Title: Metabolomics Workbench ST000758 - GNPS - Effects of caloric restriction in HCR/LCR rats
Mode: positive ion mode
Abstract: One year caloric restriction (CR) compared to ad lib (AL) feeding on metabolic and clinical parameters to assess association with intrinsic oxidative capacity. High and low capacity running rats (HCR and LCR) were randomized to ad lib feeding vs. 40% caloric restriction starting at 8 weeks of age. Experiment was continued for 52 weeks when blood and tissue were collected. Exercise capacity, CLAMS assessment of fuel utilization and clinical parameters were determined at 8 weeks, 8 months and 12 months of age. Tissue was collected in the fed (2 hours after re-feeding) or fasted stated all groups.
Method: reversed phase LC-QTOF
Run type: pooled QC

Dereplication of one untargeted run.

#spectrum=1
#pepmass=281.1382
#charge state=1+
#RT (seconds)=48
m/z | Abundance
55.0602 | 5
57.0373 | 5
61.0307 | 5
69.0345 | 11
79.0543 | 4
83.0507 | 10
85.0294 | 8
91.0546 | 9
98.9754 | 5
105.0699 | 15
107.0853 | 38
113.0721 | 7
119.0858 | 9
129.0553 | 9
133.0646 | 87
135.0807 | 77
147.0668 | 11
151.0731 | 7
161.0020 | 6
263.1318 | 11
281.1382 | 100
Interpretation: Composition C15H21O5+; not identified further.
Fragment ions: m/z 69.0345 C4H5O+ | m/z 79.0543 C6H7+ | m/z 85.0294 C4H5O2+ | m/z 91.0546 C7H7+ | m/z 105.0699 C8H9+ | m/z 107.0853 C8H11+ | m/z 119.0858 C9H11+ | m/z 129.0553 C6H9O3+ | m/z 133.0646 C9H9O+ | m/z 135.0807 C9H11O+ | m/z 281.1382 C15H21O5+ (precursor)

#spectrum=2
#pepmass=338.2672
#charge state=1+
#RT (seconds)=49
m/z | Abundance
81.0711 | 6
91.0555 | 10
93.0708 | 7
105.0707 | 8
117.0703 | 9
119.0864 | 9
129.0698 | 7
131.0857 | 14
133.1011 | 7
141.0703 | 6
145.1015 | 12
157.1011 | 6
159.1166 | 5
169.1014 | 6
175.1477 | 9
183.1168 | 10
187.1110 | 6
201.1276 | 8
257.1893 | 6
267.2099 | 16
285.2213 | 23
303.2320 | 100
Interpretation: Composition C20H36NO3+; not identified further.
Fragment ions: m/z 81.0711 C6H9+ | m/z 91.0555 C7H7+ | m/z 93.0708 C7H9+ | m/z 105.0707 C8H9+ | m/z 117.0703 C9H9+ | m/z 119.0864 C9H11+ | m/z 129.0698 C10H9+ | m/z 131.0857 C10H11+ | m/z 133.1011 C10H13+ | m/z 141.0703 C11H9+ | m/z 145.1015 C11H13+ | m/z 157.1011 C12H13+ | m/z 159.1166 C12H15+ | m/z 169.1014 C13H13+ | m/z 175.1477 C13H19+ | m/z 183.1168 C14H15+ | m/z 257.1893 C18H25O+ (C2H11NO2 lost) | m/z 267.2099 C20H27+ (H9NO3 lost) | m/z 285.2213 C20H29O+ (2 H2O + NH3 lost) | m/z 303.2320 C20H31O2+ (H2O + NH3 lost)

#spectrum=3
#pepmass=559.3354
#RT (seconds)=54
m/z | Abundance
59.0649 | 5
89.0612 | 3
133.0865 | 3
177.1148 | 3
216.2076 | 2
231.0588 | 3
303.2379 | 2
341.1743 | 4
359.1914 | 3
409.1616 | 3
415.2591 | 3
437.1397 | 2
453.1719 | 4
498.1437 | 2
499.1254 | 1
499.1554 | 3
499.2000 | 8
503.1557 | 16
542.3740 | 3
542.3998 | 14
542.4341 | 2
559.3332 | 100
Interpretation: No confident match or formula.
